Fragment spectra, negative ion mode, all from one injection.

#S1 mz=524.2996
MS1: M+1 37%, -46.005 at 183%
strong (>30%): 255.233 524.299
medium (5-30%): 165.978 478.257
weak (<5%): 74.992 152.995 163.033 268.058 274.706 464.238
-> Composition C24H47NO9P-; not identified further. Estimated probability 0.95. Eluted at 3.5 min. Collision energy 21.5.
Peak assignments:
524.299 = C24H47NO9P- (precursor)
478.257 = C22H41NO8P- (C2H6O lost)
255.233 = C16H31O2-
152.995 = C3H6O5P-

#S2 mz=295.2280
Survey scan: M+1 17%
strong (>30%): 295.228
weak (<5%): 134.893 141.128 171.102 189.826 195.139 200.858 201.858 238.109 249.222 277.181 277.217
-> Composition C18H31O3-; not identified further. Estimated probability 1.00. Eluted at 3.6 min. Collision energy 21.5.
Peak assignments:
295.228 = C18H31O3- (precursor)
277.217 = C18H29O2- (H2O lost)
249.222 = C17H29O- (CH2O2 lost)
195.139 = C12H19O2-
171.102 = C9H15O3-
141.128 = C9H17O-

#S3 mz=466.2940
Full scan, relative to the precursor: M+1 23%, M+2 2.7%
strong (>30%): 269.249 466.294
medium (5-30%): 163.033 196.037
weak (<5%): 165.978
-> [M-H]- of LPE 17:0, C22H46NO7P (rule-based lipid annotation). The spectrum gives chain length, not branching or attachment site. Eluted at 3.7 min. Collision energy 21.5.
Peak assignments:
466.294 = C22H45NO7P- (precursor)
269.249 = C17H33O2-
196.037 = C5H11NO5P-

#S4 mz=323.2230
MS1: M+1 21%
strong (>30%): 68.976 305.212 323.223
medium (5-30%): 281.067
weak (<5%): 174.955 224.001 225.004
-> Composition C19H31O4-; not identified further. Estimated probability 0.99. Eluted at 3.7 min. Collision energy 21.5.
Peak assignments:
323.223 = C19H31O4- (precursor)
305.212 = C19H29O3- (H2O lost)

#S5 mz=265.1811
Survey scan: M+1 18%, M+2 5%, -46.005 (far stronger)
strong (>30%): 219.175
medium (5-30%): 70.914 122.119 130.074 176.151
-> Composition C16H25O3-; not identified further. Estimated probability 0.99. Eluted at 3.8 min. Collision energy 21.5.
Peak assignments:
219.175 = C15H23O- (CH2O2 lost)

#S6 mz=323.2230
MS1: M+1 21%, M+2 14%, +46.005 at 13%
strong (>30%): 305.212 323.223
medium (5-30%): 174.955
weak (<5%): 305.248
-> Composition C19H31O4-; not identified further. Estimated probability 0.99. Eluted at 3.9 min. Collision energy 21.5.
Peak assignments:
323.223 = C19H31O4- (precursor)
305.212 = C19H29O3- (H2O lost)

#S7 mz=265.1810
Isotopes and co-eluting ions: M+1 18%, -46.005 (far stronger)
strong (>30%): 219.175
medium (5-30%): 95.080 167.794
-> Composition C16H25O3-; not identified further. Estimated probability 0.99. Eluted at 4.0 min. Collision energy 21.5.
Peak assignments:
219.175 = C15H23O- (CH2O2 lost)

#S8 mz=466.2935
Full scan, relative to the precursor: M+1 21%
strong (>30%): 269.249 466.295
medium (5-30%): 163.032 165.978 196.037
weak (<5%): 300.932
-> lysophosphatidylethanolamine; LPE 17:0; C22H46NO7P; [M-H]-. Eluted at 4.0 min. Collision energy 21.5.
Peak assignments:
466.295 = C22H45NO7P- (precursor)
269.249 = C17H33O2-

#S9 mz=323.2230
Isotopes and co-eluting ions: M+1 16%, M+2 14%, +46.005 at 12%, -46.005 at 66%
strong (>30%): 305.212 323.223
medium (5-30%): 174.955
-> Composition C19H31O4-; not identified further. Estimated probability 0.99. Eluted at 4.1 min. Collision energy 21.5.
Peak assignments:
323.223 = C19H31O4- (precursor)
305.212 = C19H29O3- (H2O lost)

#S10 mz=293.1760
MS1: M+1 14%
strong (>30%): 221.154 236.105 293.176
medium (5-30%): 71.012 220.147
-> Composition C17H25O4-; not identified further. Estimated probability 1.00. Eluted at 4.1 min. Collision energy 21.5.
Peak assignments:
293.176 = C17H25O4- (precursor)
236.105 = C13H16O4-•
221.154 = C14H21O2- (C3H4O2 lost)

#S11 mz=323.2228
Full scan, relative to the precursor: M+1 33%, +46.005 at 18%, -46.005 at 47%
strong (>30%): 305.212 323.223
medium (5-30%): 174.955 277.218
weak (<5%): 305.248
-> Composition C19H31O4-; not identified further. Estimated probability 0.99. Eluted at 4.3 min. Collision energy 21.5.
Peak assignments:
323.223 = C19H31O4- (precursor)
305.212 = C19H29O3- (H2O lost)
277.218 = C18H29O2- (CH2O2 lost)

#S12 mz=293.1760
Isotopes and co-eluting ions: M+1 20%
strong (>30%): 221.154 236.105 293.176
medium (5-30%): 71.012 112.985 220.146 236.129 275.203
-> Composition C17H25O4-; not identified further. Estimated probability 1.00. Eluted at 4.3 min. Collision energy 21.5.
Peak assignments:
293.176 = C17H25O4- (precursor)
236.105 = C13H16O4-•
221.154 = C14H21O2- (C3H4O2 lost)
220.146 = C14H20O2-•

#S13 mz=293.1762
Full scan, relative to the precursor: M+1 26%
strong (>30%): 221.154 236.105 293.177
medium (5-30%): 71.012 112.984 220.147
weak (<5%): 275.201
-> C17H25O4-; most likely C17H26O4 as [M-H]-. No structure assigned. Estimated probability 0.98. Eluted at 4.5 min. Collision energy 21.5.
Structure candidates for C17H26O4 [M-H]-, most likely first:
37% CC(C)(C)C1=CC(O)(CCC(=O)O)C=C(C(C)(C)C)C1=O
4% CCOC(=O)C1=CC(O)(C(C)(C)C)C(=O)C(C(C)(C)C)=C1
4% (3,5-ditert-butyl-4-hydroxyphenyl) 3-hydroxypropanoate, CC(C)(C)c1cc(OC(=O)CCO)cc(C(C)(C)C)c1O
55% other
Peak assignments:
293.177 = C17H25O4- (precursor)
236.105 = C13H16O4-•
221.154 = C14H21O2- (C3H4O2 lost)

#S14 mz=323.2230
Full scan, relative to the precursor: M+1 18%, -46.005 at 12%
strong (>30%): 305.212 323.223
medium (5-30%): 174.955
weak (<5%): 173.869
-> Composition C19H31O4-; not identified further. Estimated probability 0.99. Eluted at 4.7 min. Collision energy 21.5.
Peak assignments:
323.223 = C19H31O4- (precursor)
305.212 = C19H29O3- (H2O lost)

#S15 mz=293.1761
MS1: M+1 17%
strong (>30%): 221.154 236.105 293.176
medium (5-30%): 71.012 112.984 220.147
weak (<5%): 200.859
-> Composition C17H25O4-; not identified further. Estimated probability 1.00. Eluted at 4.7 min. Collision energy 21.5.
Peak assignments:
293.176 = C17H25O4- (precursor)
236.105 = C13H16O4-•
221.154 = C14H21O2- (C3H4O2 lost)

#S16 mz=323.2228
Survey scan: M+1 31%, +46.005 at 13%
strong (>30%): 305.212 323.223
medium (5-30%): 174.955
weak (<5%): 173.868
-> Composition C19H31O4-; not identified further. Estimated probability 0.99. Eluted at 4.9 min. Collision energy 21.5.
Peak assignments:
323.223 = C19H31O4- (precursor)
305.212 = C19H29O3- (H2O lost)

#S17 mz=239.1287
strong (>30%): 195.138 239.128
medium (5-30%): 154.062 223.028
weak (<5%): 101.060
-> C13H19O4-; most likely C13H20O4 as [M-H]-. No structure assigned. Estimated probability 0.96. Eluted at 4.9 min. Collision energy 21.5.
Structure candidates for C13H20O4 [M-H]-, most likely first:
7% CC(C)CC(=O)C1=C(O)C(CC(C)C)OC1=O
7% CC(C)(C)C(=O)C1(O)OC(=O)C=C1C(C)(C)C (in silico)
86% other
Peak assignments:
239.128 = C13H19O4- (precursor)
195.138 = C12H19O2- (CO2 lost)

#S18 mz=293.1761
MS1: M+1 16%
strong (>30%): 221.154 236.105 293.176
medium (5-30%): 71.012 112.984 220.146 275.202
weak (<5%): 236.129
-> C17H25O4-; most likely C17H26O4 as [M-H]-. No structure assigned. Estimated probability 0.98. Eluted at 5.1 min. Collision energy 21.5.
Structure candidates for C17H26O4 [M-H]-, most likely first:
37% CC(C)(C)C1=CC(O)(CCC(=O)O)C=C(C(C)(C)C)C1=O
4% CCOC(=O)C1=CC(O)(C(C)(C)C)C(=O)C(C(C)(C)C)=C1
4% (3,5-ditert-butyl-4-hydroxyphenyl) 3-hydroxypropanoate, CC(C)(C)c1cc(OC(=O)CCO)cc(C(C)(C)C)c1O
55% other
Peak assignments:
293.176 = C17H25O4- (precursor)
236.105 = C13H16O4-•
221.154 = C14H21O2- (C3H4O2 lost)

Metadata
Species: Solanum lycopersicum
Instrument: Thermo Q Exactive Plus Orbitrap
Strain: Moneymaker
Treatment: control (no waterlogging)
Extract: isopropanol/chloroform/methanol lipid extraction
Method: C30 reversed phase, negative mode
Material: roots
This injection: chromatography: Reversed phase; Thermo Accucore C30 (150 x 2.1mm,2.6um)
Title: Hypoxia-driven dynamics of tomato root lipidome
